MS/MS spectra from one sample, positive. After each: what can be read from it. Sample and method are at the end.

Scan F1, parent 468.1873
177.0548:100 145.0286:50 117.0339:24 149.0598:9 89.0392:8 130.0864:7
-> Ion formula C22H30NO10+; adduct and structure open. Class: Cinnamic acids and derivatives. (p = 0.99). Energy setting: 27.5.
Peak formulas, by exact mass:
177.0548 C10H9O3+
149.0598 C9H9O2+
145.0286 C9H5O2+
130.0864 C6H12NO2+
117.0339 C8H5O+
89.0392 C7H5+

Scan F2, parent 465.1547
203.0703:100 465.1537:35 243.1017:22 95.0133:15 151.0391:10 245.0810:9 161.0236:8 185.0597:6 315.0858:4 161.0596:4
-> Tentative composition C26H25O8+. (p = 0.59). Energy setting: 27.5.
Peak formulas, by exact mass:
465.1537 precursor
315.0858 C17H15O6+
245.0810 C14H13O4+
243.1017 C15H15O3+
203.0703 C12H11O3+
185.0597 C12H9O2+
161.0596 C10H9O2+
161.0236 C9H5O3+
151.0391 C8H7O3+
95.0133 C5H3O2+

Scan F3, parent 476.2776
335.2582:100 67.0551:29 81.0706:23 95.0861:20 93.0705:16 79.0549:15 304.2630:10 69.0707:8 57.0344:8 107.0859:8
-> Lipid: LPE 18:3 (C23H42NO7P, [M+H]+). The chain is known only by its carbons and double bonds. Energy setting: 27.5.
Peak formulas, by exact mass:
335.2582 C21H35O3+
304.2630 C20H34NO+
107.0859 C8H11+
95.0861 C7H11+
93.0705 C7H9+
81.0706 C6H9+
79.0549 C6H7+
69.0707 C5H9+
67.0551 C5H7+
57.0344 C3H5O+

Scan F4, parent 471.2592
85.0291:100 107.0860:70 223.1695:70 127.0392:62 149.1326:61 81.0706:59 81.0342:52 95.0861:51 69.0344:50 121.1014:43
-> Ion formula C24H39O9+; adduct and structure open. (p = 0.94). Energy setting: 27.5.
Peak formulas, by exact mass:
223.1695 C14H23O2+
149.1326 C11H17+
127.0392 C6H7O3+
121.1014 C9H13+
107.0860 C8H11+
95.0861 C7H11+
85.0291 C4H5O2+
81.0706 C6H9+
81.0342 C5H5O+
69.0344 C4H5O+

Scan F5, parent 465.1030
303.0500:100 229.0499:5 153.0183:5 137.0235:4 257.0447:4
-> Ion formula C21H21O12+; adduct and structure open. Class: Flavonoids. (p = 1.00). Energy setting: 27.5.
Peak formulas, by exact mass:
303.0500 C15H11O7+
229.0499 C13H9O4+
153.0183 C7H5O4+
137.0235 C7H5O3+

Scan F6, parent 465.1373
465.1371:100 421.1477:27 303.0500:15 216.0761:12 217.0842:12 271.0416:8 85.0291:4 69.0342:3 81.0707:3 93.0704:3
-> Likely formula C20H26O11 ([M+Na]+, ion C20H26NaO11+). (p = 0.96). Energy setting: 27.5.
Peak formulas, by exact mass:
465.1371 precursor
421.1477 C19H26NaO9+ (loss of CO2)
217.0842 C11H14NaO3+
216.0761 C11H13NaO3+•
93.0704 C7H9+
85.0291 C4H5O2+
81.0707 C6H9+
69.0342 C4H5O+

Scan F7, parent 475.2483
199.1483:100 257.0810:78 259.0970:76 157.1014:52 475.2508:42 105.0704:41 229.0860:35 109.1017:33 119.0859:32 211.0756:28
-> Tentative composition C30H35O5+. (p = 0.83). Energy setting: 27.5.
Peak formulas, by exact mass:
475.2508 precursor
259.0970 C15H15O4+
257.0810 C15H13O4+
229.0860 C14H13O3+
211.0756 C14H11O2+
199.1483 C15H19+
157.1014 C12H13+
119.0859 C9H11+
109.1017 C8H13+
105.0704 C8H9+

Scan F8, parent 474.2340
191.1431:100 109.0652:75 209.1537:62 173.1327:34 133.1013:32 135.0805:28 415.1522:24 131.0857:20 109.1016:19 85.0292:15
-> Likely formula C22H32O10 ([M+NH4]+, ion C22H36NO10+). (p = 0.97). Energy setting: 27.5.
Peak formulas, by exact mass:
209.1537 C13H21O2+
191.1431 C13H19O+
173.1327 C13H17+
135.0805 C9H11O+
133.1013 C10H13+
131.0857 C10H11+
109.1016 C8H13+
109.0652 C7H9O+
85.0292 C4H5O2+

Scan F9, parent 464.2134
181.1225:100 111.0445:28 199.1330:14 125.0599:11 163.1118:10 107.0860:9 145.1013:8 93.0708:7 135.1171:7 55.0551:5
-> Likely formula C20H30O11 ([M+NH4]+, ion C20H34NO11+). (p = 0.95). Energy setting: 27.5.
Peak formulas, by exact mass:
199.1330 C11H19O3+
181.1225 C11H17O2+
163.1118 C11H15O+
145.1013 C11H13+
135.1171 C10H15+
125.0599 C7H9O2+
111.0445 C6H7O2+
107.0860 C8H11+
93.0708 C7H9+
55.0551 C4H7+

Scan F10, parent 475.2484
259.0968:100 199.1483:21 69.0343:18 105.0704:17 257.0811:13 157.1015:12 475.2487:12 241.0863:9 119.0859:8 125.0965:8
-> Tentative composition C30H35O5+. (p = 0.83). Energy setting: 27.5.
Peak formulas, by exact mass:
475.2487 precursor
259.0968 C15H15O4+
257.0811 C15H13O4+
241.0863 C15H13O3+
199.1483 C15H19+
157.1015 C12H13+
125.0965 C8H13O+
119.0859 C9H11+
105.0704 C8H9+
69.0343 C4H5O+

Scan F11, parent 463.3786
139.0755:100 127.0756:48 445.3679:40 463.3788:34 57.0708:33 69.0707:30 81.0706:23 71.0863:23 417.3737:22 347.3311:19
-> Ion formula C29H51O4+; adduct and structure open. (p = 0.98). Energy setting: 27.5.
Peak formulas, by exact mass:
463.3788 precursor
445.3679 C29H49O3+ (loss of H2O)
417.3737 C28H49O2+ (loss of CH2O2)
347.3311 C24H43O+
139.0755 C8H11O2+
127.0756 C7H11O2+
81.0706 C6H9+
71.0863 C5H11+
69.0707 C5H9+
57.0708 C4H9+
Candidates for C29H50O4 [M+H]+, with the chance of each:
CC1=C(C)C(=O)C2(CCC(C)(O)CCCC(C)CCCC(C)CCCC(C)C)OC2(C)C1=O, p=0.13
Alpha-Tocospiro A, CC(=O)C1(O)C(C)=C(C)C(=O)C12CCC(C)(CCCC(C)CCCC(C)CCCC(C)C)O2, p=0.13
CC1=C(CCC(C)(O)CCCC(C)CCCC(C)CCCC(C)C)C(=O)C2(C)OC2(C)C1=O, p=0.10
CC1=C2CCC(C)(CCCC(C)CCCC(C)CCCC(C)C)OC23OC3(C)C(C)(O)C1=O, p=0.08
CC1=C(C)C(=O)C2(C)OC(C)(CCCC(C)CCCC(C)CCCC(C)C)CCC2(O)C1=O, p=0.07
other, p=0.49

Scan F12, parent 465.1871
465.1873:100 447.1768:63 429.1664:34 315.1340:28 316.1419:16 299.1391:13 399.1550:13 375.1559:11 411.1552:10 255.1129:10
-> Tentative composition C22H29N2O9+. (p = 0.81). Energy setting: 27.5.
Peak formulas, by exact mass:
465.1873 precursor
447.1768 C22H27N2O8+ (loss of H2O)
429.1664 C22H25N2O7+ (loss of 2 H2O)
411.1552 C22H23N2O6+ (loss of 3 H2O)
399.1550 C21H23N2O6+ (loss of CH6O3)
375.1559 C19H23N2O6+ (loss of C3H6O3)
316.1419 C17H20N2O4+•
315.1340 C17H19N2O4+
299.1391 C17H19N2O3+
255.1129 C15H15N2O2+

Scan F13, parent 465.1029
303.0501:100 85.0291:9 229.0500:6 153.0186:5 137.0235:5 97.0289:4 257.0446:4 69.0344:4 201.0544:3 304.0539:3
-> Putatively Hyperoside (C21H20O12, [M+H]+): O=c1c(OC2OC(CO)C(O)C(O)C2O)c(-c2ccc(O)c(O)c2)oc2cc(O)cc(O)c12 Could also be Isoquercitroside (O=c1c(OC2OC(C(O)CO)C(O)C2O)c(-c2ccc(O)c(O)c2)oc2cc(O)cc(O)c12). Energy setting: 27.5.
Peak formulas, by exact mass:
303.0501 C15H11O7+
257.0446 C14H9O5+
229.0500 C13H9O4+
201.0544 C12H9O3+
153.0186 C7H5O4+
137.0235 C7H5O3+
97.0289 C5H5O2+
85.0291 C4H5O2+
69.0344 C4H5O+

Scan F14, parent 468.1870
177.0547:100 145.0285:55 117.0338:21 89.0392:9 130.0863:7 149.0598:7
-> Ion formula C22H30NO10+; adduct and structure open. Class: Cinnamic acids and derivatives. (p = 0.99). Energy setting: 27.5.
Peak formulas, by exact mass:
177.0547 C10H9O3+
149.0598 C9H9O2+
145.0285 C9H5O2+
130.0863 C6H12NO2+
117.0338 C8H5O+
89.0392 C7H5+

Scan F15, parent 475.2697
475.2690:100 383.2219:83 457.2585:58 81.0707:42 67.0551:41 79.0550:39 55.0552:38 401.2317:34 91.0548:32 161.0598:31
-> Ion formula C27H39O7+; adduct and structure open. (p = 0.97). Energy setting: 27.5.
Peak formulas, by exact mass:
475.2690 precursor
457.2585 C27H37O6+ (loss of H2O)
401.2317 C24H33O5+ (loss of C3H6O2)
383.2219 C24H31O4+ (loss of C3H8O3)
161.0598 C10H9O2+
91.0548 C7H7+
81.0707 C6H9+
79.0550 C6H7+
67.0551 C5H7+
55.0552 C4H7+

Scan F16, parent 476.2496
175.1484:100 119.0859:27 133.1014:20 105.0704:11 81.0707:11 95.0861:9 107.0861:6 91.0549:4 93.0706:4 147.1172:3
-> Likely formula C22H34O10 ([M+NH4]+, ion C22H38NO10+). Class: Prenol lipids. (p = 0.97). Energy setting: 27.5.
Peak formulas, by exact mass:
175.1484 C13H19+
133.1014 C10H13+
119.0859 C9H11+
107.0861 C8H11+
105.0704 C8H9+
95.0861 C7H11+
81.0707 C6H9+

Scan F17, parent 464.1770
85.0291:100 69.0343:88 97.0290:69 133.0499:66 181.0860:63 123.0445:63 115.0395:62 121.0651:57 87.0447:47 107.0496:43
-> Likely formula C19H26O12 ([M+NH4]+, ion C19H30NO12+). (p = 0.99). Energy setting: 27.5.
Peak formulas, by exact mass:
181.0860 C10H13O3+
133.0499 C5H9O4+
123.0445 C7H7O2+
121.0651 C8H9O+
115.0395 C5H7O3+
107.0496 C7H7O+
97.0290 C5H5O2+
87.0447 C4H7O2+
85.0291 C4H5O2+
69.0343 C4H5O+

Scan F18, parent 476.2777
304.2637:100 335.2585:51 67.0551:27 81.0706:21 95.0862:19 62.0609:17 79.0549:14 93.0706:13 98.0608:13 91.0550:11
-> LPE 18:3, C23H42NO7P, [M+H]+; lysophosphatidylethanolamine by its class-specific fragments. Double-bond position and branching are not determined. Energy setting: 27.5.
Peak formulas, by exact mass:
335.2585 C21H35O3+
304.2637 C20H34NO+
98.0608 C5H8NO+
95.0862 C7H11+
93.0706 C7H9+
91.0550 C7H7+
81.0706 C6H9+
79.0549 C6H7+
67.0551 C5H7+
62.0609 C2H8NO+

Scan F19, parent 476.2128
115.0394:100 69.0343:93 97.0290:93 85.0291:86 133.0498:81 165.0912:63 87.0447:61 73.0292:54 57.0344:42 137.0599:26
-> Likely formula C21H30O11 ([M+NH4]+, ion C21H34NO11+). Class: Organooxygen compounds. (p = 0.97). Energy setting: 27.5.
Peak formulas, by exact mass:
165.0912 C10H13O2+
137.0599 C8H9O2+
133.0498 C5H9O4+
115.0394 C5H7O3+
97.0290 C5H5O2+
87.0447 C4H7O2+
85.0291 C4H5O2+
73.0292 C3H5O2+
69.0343 C4H5O+
57.0344 C3H5O+
Candidates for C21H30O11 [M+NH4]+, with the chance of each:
2-Methoxy-4-allylphenyl 6-O-apio-furanosyl-glucopyranoside, C=CCc1ccc(OC2OC(COC3OCC(O)(CO)C3O)C(O)C(O)C2O)c(OC)c1, p=0.50
Gein, C=CCc1ccc(OC2OC(COC3OCC(O)C(O)C3O)C(O)C(O)C2O)c(OC)c1, p=0.04
other, p=0.46

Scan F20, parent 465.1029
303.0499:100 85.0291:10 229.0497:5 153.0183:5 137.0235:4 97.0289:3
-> Neutral formula C21H20O12 ([M+H]+); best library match Hyperoside, SMILES O=c1c(OC2OC(CO)C(O)C(O)C2O)c(-c2ccc(O)c(O)c2)oc2cc(O)cc(O)c12. The spectrum does not separate it from Isoquercitroside (O=c1c(OC2OC(C(O)CO)C(O)C2O)c(-c2ccc(O)c(O)c2)oc2cc(O)cc(O)c12). (Phenylpropanoids and polyketides > Flavonoids). Energy setting: 27.5.
Peak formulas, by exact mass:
303.0499 C15H11O7+
229.0497 C13H9O4+
153.0183 C7H5O4+
137.0235 C7H5O3+
97.0289 C5H5O2+
85.0291 C4H5O2+

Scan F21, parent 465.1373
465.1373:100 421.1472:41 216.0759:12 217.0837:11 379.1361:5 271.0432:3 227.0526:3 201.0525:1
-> Likely formula C20H26O11 ([M+Na]+, ion C20H26NaO11+). (p = 0.97). Energy setting: 27.5.
Peak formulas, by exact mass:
465.1373 precursor
421.1472 C19H26NaO9+ (loss of CO2)
379.1361 C17H24NaO8+ (loss of C3H2O3)
271.0432 C9H12NaO8+
227.0526 C8H12NaO6+
217.0837 C11H14NaO3+
216.0759 C11H13NaO3+•
Candidates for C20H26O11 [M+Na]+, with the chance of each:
CC=Cc1cc(OC)c(OC2OC(COC(=O)CC(=O)O)C(O)C(O)C2O)c(OC)c1 (in silico), p=0.18
other, p=0.82

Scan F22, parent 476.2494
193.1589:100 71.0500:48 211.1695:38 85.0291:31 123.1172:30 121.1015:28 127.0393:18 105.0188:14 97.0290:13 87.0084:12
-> Likely formula C22H34O10 ([M+NH4]+, ion C22H38NO10+). (p = 0.97). Energy setting: 27.5.
Peak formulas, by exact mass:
211.1695 C13H23O2+
193.1589 C13H21O+
127.0393 C6H7O3+
123.1172 C9H15+
121.1015 C9H13+
105.0188 C3H5O4+
97.0290 C5H5O2+
87.0084 C3H3O3+
85.0291 C4H5O2+
71.0500 C4H7O+
Candidates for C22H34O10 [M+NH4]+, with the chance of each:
CC1=CC(=O)CC(C)(C)C1CCC(C)OC1OC(COC(=O)CC(=O)O)C(O)C(O)C1O, p=0.30
other, p=0.70

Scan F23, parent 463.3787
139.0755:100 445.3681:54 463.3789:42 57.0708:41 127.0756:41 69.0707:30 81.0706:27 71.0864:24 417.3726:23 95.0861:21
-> Ion formula C29H51O4+; adduct and structure open. (p = 0.98). Energy setting: 27.5.
Peak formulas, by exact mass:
463.3789 precursor
445.3681 C29H49O3+ (loss of H2O)
417.3726 C28H49O2+ (loss of CH2O2)
139.0755 C8H11O2+
127.0756 C7H11O2+
95.0861 C7H11+
81.0706 C6H9+
71.0864 C5H11+
69.0707 C5H9+
57.0708 C4H9+
Candidates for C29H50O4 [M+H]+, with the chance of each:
CC1=C(C)C(=O)C2(CCC(C)(O)CCCC(C)CCCC(C)CCCC(C)C)OC2(C)C1=O, p=0.13
Alpha-Tocospiro A, CC(=O)C1(O)C(C)=C(C)C(=O)C12CCC(C)(CCCC(C)CCCC(C)CCCC(C)C)O2, p=0.13
CC1=C(CCC(C)(O)CCCC(C)CCCC(C)CCCC(C)C)C(=O)C2(C)OC2(C)C1=O, p=0.10
CC1=C2CCC(C)(CCCC(C)CCCC(C)CCCC(C)C)OC23OC3(C)C(C)(O)C1=O, p=0.08
CC1=C(C)C(=O)C2(C)OC(C)(CCCC(C)CCCC(C)CCCC(C)C)CCC2(O)C1=O, p=0.07
other, p=0.49

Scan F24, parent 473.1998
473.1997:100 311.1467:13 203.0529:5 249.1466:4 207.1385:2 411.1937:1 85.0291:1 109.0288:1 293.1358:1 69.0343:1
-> Likely formula C20H34O11 ([M+Na]+, ion C20H34NaO11+). (p = 0.94). Energy setting: 27.5.
Peak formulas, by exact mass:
473.1997 precursor
311.1467 C14H24NaO6+
293.1358 C14H22NaO5+
249.1466 C13H22NaO3+
207.1385 C13H19O2+
203.0529 C6H12NaO6+
109.0288 C6H5O2+
85.0291 C4H5O2+
69.0343 C4H5O+

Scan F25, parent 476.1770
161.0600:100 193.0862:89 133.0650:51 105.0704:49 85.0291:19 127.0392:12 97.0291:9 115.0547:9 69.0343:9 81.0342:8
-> Likely formula C20H26O12 ([M+NH4]+, ion C20H30NO12+). (p = 0.98). Energy setting: 27.5.
Peak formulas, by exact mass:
193.0862 C11H13O3+
161.0600 C10H9O2+
133.0650 C9H9O+
127.0392 C6H7O3+
115.0547 C9H7+
105.0704 C8H9+
97.0291 C5H5O2+
85.0291 C4H5O2+
81.0342 C5H5O+
69.0343 C4H5O+
Candidates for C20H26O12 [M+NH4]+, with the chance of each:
COc1cc(C=CCO)cc(OC)c1OC1OC(COC(=O)CC(=O)O)C(O)C(O)C1O (in silico), p=0.20
other, p=0.80

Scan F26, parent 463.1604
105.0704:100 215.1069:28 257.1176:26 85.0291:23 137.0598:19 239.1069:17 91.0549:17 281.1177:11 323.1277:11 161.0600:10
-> Likely formula C23H26O10 ([M+H]+, ion C23H27O10+). Class: Stilbenes. (p = 0.98). Energy setting: 27.5.
Peak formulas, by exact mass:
323.1277 C20H19O4+
281.1177 C18H17O3+
257.1176 C16H17O3+
239.1069 C16H15O2+
215.1069 C14H15O2+
161.0600 C10H9O2+
137.0598 C8H9O2+
105.0704 C8H9+
91.0549 C7H7+
85.0291 C4H5O2+
Candidates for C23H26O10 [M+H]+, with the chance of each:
O=C(O)CC(=O)OCC1OC(Oc2cc(O)cc(CCc3ccccc3)c2)C(O)C(O)C1O (in silico), p=0.19
other, p=0.81

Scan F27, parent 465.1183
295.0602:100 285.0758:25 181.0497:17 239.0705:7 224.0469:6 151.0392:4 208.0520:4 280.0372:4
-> Tentative composition C25H21O9+. (p = 0.86). Energy setting: 27.5.
Peak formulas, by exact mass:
295.0602 C17H11O5+
285.0758 C16H13O5+
239.0705 C15H11O3+
181.0497 C9H9O4+
151.0392 C8H7O3+

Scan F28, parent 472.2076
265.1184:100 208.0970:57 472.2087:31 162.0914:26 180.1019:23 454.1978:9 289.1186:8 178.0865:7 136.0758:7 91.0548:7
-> Ion formula C24H30N3O7+; adduct and structure open. (p = 0.94). Energy setting: 27.5.
Peak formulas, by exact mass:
472.2087 precursor
454.1978 C24H28N3O6+ (loss of H2O)
289.1186 C15H17N2O4+
265.1184 C13H17N2O4+
208.0970 C11H14NO3+
180.1019 C10H14NO2+
178.0865 C10H12NO2+
162.0914 C10H12NO+
136.0758 C8H10NO+
91.0548 C7H7+

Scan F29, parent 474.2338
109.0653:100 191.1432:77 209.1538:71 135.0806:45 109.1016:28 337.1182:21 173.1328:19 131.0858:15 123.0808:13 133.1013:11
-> Likely formula C22H32O10 ([M+NH4]+, ion C22H36NO10+). (p = 0.97). Energy setting: 27.5.
Peak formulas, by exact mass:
209.1538 C13H21O2+
191.1432 C13H19O+
173.1328 C13H17+
135.0806 C9H11O+
133.1013 C10H13+
131.0858 C10H11+
123.0808 C8H11O+
109.1016 C8H13+
109.0653 C7H9O+

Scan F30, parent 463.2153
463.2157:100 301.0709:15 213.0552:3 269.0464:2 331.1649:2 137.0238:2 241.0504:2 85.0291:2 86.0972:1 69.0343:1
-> No confident match or formula. Energy setting: 27.5.

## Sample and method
Source given for the study: Amorpha fruticosa
MS platform: Q Exactive
Title: Reference metabolome of Amorpha fruticosa, several tissues, redundant spectra removed
